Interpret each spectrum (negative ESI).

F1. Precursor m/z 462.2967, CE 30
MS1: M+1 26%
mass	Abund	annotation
462.297	1000	C23H45NO6P- (precursor)
196.037	191	C5H11NO5P-
401.241	78	C21H38O5P-
265.254	67	C18H33O-
140.011	56	C2H7NO4P-
78.957	35
193.978	17
140.975	16
246.987	15
303.980	13
195.977	10
355.190	9
Interpretation: Composition C23H45NO6P-; not identified further. Likely class: Glycerophospholipids. Observed at 169 s.

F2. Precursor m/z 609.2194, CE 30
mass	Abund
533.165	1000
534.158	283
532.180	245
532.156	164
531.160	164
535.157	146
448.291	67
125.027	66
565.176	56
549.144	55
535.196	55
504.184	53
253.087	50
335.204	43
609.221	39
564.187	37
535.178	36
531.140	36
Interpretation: Not annotated. Observed at 158 s.

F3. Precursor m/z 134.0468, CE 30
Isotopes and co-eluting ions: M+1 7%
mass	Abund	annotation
107.037	1000	C4H3N4-
134.049	869	C5H4N5- (precursor)
92.026	542	C4H2N3-
65.015	222	C3HN2-
68.026	41
80.026	20	C3H2N3-
41.015	13
117.022	13
66.011	12
64.008	10
Interpretation: C5H5N5, seen as [M-H]-. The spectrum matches Adenine, Nc1ncnc2[nH]cnc12 (MSI level 2). (Organoheterocyclic compounds > Imidazopyrimidines). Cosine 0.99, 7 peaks. Observed at 153 s.

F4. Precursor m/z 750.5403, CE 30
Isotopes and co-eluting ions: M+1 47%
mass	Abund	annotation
750.545	1000	C43H77NO7P- (precursor)
303.231	226	C20H31O2-
464.312	40	C23H47NO6P-
748.535	6
446.300	5
Interpretation: C43H77NO7P-; most likely C43H78NO7P as [M-H]-. No structure assigned. Likely class: Glycerophospholipids. Observed at 132 s.

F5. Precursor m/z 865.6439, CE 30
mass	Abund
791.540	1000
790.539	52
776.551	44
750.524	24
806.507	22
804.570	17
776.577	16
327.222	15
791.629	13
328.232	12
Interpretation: Unknown. Observed at 136 s.

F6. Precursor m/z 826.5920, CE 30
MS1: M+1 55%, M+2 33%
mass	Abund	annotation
752.559	1000
826.595	70	C46H85NO9P- (precursor)
303.230	55	C20H31O2-
Interpretation: [M+CH3COO]- of PC O-36:4, C44H82NO7P. Observed at 134 s.

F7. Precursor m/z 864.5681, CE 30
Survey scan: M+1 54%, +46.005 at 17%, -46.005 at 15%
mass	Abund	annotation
790.537	1000	C45H77NO8P-
864.563	58
327.230	20
805.507	19
776.580	18
776.540	10
Interpretation: Composition C48H83NO10P-; not identified further. Likely class: Glycerophospholipids. Observed at 134 s.

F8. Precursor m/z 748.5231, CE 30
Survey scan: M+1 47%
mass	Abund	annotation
748.528	1000	C43H75NO7P- (precursor)
303.231	148	C20H31O2-
301.217	64	C20H29O2-
462.294	16	C23H45NO6P-
444.281	8
257.224	7
464.310	6	C23H47NO6P-
303.295	5
Interpretation: C43H75NO7P-; most likely C43H76NO7P as [M-H]-. No structure assigned. Likely class: Glycerophospholipids. Observed at 132 s.

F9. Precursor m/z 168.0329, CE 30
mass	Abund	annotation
96.960	1000	HO4S-
79.958	397
95.951	70
Interpretation: C4H10NO4S-; most likely C4H11NO4S as [M-H]-. No structure assigned. Likely class: Organic sulfuric acids and derivatives. Observed at 143 s.
Ranked candidates for C4H11NO4S [M-H]-: [2-(dimethylamino)ethoxy]sulfonic acid, CN(C)CCOS(=O)(=O)O (0.18); 2-(ethylamino)ethyl hydrogen sulfate, CCNCCOS(=O)(=O)O (0.07); (2-amino-2-methylpropyl) hydrogen sulfate, CC(C)(N)COS(=O)(=O)O (0.03); other (0.72)

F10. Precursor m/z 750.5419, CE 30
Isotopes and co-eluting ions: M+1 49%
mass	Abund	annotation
750.544	1000	C43H77NO7P- (precursor)
303.232	218	C20H31O2-
464.314	42	C23H47NO6P-
748.526	5
259.240	5
Interpretation: C43H77NO7P-; most likely C43H78NO7P as [M-H]-. No structure assigned. Likely class: Glycerophospholipids. Observed at 134 s.

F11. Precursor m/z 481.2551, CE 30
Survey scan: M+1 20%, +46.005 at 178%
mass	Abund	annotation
253.216	1000	C16H29O2-
245.043	714
463.274	318
152.997	274	C3H6O5P-
283.262	166
481.251	162	C22H42O9P- (precursor)
227.033	37
Interpretation: Lipid: LPG 16:1 (C22H43O9P, [M-H]-). The chain is known only by its carbons and double bonds. Observed at 136 s.

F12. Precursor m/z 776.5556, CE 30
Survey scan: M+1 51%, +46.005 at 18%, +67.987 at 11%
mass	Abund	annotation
776.554	1000	C45H79NO7P- (precursor)
331.261	80	C22H35O2-
702.552	42	C43H77NO4P-
303.227	31
622.271	24
746.535	16
329.246	11	C22H33O2-
301.211	10
490.330	9	C25H49NO6P-
746.497	5
327.236	5	C22H31O2-
Interpretation: C45H79NO7P-; most likely C45H80NO7P as [M-H]-. No structure assigned. Likely class: Glycerophospholipids. Observed at 133 s.

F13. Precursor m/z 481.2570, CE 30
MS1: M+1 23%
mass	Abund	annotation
481.256	1000	C22H42O9P- (precursor)
253.215	999	C16H29O2-
245.046	589
152.998	296
227.031	258	C6H12O7P-
253.182	109	C15H25O3-
185.964	93
422.980	47
284.258	38
Interpretation: Composition C22H42O9P-; not identified further. Likely class: Glycerophospholipids. Observed at 158 s.

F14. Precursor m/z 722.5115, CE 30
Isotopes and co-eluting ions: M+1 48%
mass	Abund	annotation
722.513	1000	C41H73NO7P- (precursor)
303.232	351	C20H31O2-
436.282	71	C21H43NO6P-
259.241	9
418.271	8
720.210	5
Interpretation: C41H73NO7P-; most likely C41H74NO7P as [M-H]-. No structure assigned. Likely class: Glycerophospholipids. Observed at 134 s.

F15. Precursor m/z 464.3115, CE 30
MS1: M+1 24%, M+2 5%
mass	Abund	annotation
464.313	1000	C23H47NO6P- (precursor)
196.037	139	C5H11NO5P-
267.267	69	C18H35O-
140.011	49	C2H7NO4P-
403.259	42	C21H40O5P-
78.958	23	O3P-
Interpretation: Composition C23H47NO6P-; not identified further. Likely class: Glycerophospholipids. Observed at 178 s.

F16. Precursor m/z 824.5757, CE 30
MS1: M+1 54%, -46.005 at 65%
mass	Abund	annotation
750.539	1000	C43H77NO7P-
824.584	37	C46H83NO9P- (precursor)
301.215	31
796.550	11
Interpretation: Composition C46H83NO9P-; not identified further. Likely class: Glycerophospholipids. Observed at 133 s.

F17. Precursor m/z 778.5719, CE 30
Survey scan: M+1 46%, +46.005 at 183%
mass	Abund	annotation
778.575	1000	C45H81NO7P- (precursor)
750.555	159
331.264	82	C22H35O2-
303.230	49	C20H31O2-
750.517	46
464.314	32	C23H47NO6P-
301.208	8
Interpretation: C45H81NO7P-; most likely C45H82NO7P as [M-H]-. No structure assigned. Likely class: Glycerophospholipids. Observed at 134 s.

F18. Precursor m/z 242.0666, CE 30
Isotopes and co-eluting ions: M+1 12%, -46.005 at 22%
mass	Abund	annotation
71.015	1000	C3H3O2-
61.988	934
75.010	771	C2H3O3-
129.024	674
87.009	553	C3H3O3-
Interpretation: Tentative composition C10H12NO6-. Observed at 169 s.

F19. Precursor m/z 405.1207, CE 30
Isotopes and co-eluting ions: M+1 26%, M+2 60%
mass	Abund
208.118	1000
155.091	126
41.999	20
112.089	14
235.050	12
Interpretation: Not annotated. Observed at 167 s.

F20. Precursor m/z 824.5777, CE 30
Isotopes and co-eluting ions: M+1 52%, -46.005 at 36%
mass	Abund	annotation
750.542	1000	C43H77NO7P-
824.575	51	C46H83NO9P- (precursor)
301.215	45	C20H29O2-
Interpretation: Composition C46H83NO9P-; not identified further. Likely class: Glycerophospholipids. Observed at 137 s.

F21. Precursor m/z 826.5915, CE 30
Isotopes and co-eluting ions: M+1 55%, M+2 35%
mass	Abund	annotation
752.558	1000
826.596	70	C46H85NO9P- (precursor)
303.231	47	C20H31O2-
Interpretation: [M+CH3COO]- of PC O-36:4, C44H82NO7P. Observed at 132 s.

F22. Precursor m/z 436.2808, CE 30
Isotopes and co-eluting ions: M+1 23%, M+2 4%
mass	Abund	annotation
436.284	1000	C21H43NO6P- (precursor)
196.036	227	C5H11NO5P-
239.236	118	C16H31O-
140.013	64
375.229	30	C19H36O5P-
78.959	23	O3P-
152.998	10
142.971	8
Interpretation: Composition C21H43NO6P-; not identified further. Likely class: Glycerophospholipids. Observed at 170 s.

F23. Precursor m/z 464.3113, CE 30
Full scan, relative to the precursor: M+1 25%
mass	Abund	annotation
464.311	1000	C23H47NO6P- (precursor)
196.037	105	C5H11NO5P-
267.267	58	C18H35O-
140.012	31	C2H7NO4P-
403.260	23	C21H40O5P-
78.960	9	O3P-
303.979	7
197.973	7
Interpretation: Composition C23H47NO6P-; not identified further. Likely class: Glycerophospholipids. Observed at 173 s.

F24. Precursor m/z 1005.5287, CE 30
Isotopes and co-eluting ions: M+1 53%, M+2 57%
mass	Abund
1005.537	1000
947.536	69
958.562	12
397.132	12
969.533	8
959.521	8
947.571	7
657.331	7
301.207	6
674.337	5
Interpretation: No annotation. Observed at 152 s.

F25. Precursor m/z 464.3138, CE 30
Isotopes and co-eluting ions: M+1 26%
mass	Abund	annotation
464.314	1000	C23H47NO6P- (precursor)
196.037	114	C5H11NO5P-
267.266	71	C18H35O-
140.011	32	C2H7NO4P-
78.959	21	O3P-
403.266	13	C21H40O5P-
403.250	10
Interpretation: Composition C23H47NO6P-; not identified further. Likely class: Glycerophospholipids. Observed at 167 s.

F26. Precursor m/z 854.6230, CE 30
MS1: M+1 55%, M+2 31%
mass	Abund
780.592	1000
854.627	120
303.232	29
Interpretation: C48H89NO9P-; most likely C46H86NO7P as [M+CH3COO]-. No structure assigned. Likely class: Glycerophospholipids. Observed at 135 s.

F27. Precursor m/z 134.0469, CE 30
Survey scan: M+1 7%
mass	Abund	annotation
107.037	1000	C4H3N4-
134.048	795	C5H4N5- (precursor)
92.026	501	C4H2N3-
65.015	225	C3HN2-
68.026	65
64.009	14
80.028	14
66.010	11
Interpretation: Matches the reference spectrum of Adenine. Formula C5H5N5, ion [M-H]-, structure Nc1ncnc2[nH]cnc12. (Organoheterocyclic compounds / Imidazopyrimidines). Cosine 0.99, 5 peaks. Observed at 153 s.

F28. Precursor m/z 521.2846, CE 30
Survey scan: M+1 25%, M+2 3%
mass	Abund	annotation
293.247	1000	C19H33O2-
521.286	719	C25H46O9P- (precursor)
227.035	255
152.998	135
429.227	100	C18H38O9P-
436.287	76
142.087	58
494.322	54
Interpretation: Composition C25H46O9P-; not identified further. Likely class: Glycerophospholipids. Observed at 134 s.

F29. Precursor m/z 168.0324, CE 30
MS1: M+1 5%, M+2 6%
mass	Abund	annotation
96.960	1000	HO4S-
79.958	231
168.034	63	C4H10NO4S- (precursor)
95.951	59
109.968	13
Interpretation: C4H10NO4S-; most likely C4H11NO4S as [M-H]-. No structure assigned. Likely class: Organic sulfuric acids and derivatives. Observed at 144 s.
Ranked candidates for C4H11NO4S [M-H]-: [2-(dimethylamino)ethoxy]sulfonic acid, CN(C)CCOS(=O)(=O)O (0.18); 2-(ethylamino)ethyl hydrogen sulfate, CCNCCOS(=O)(=O)O (0.07); (2-amino-2-methylpropyl) hydrogen sulfate, CC(C)(N)COS(=O)(=O)O (0.03); other (0.72)

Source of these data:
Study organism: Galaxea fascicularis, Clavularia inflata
Mass spectrometer: ABI Sciex 6600 TripleTOF
Study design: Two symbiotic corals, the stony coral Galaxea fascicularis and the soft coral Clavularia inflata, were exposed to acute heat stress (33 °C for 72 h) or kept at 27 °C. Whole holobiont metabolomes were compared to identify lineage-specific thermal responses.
Preparation in this study: Frozen holobiont ground, extracted with methanol/acetonitrile/water (2:2:1), dried, reconstituted in acetonitrile/water; HILIC (BEH Amide) LC-MS/MS on TripleTOF 6600, IDA, positive and negative modes.
Time: 72 h
Method: HILIC, negative mode
Treatment: control (27 °C)
Material: whole coral holobiont
Data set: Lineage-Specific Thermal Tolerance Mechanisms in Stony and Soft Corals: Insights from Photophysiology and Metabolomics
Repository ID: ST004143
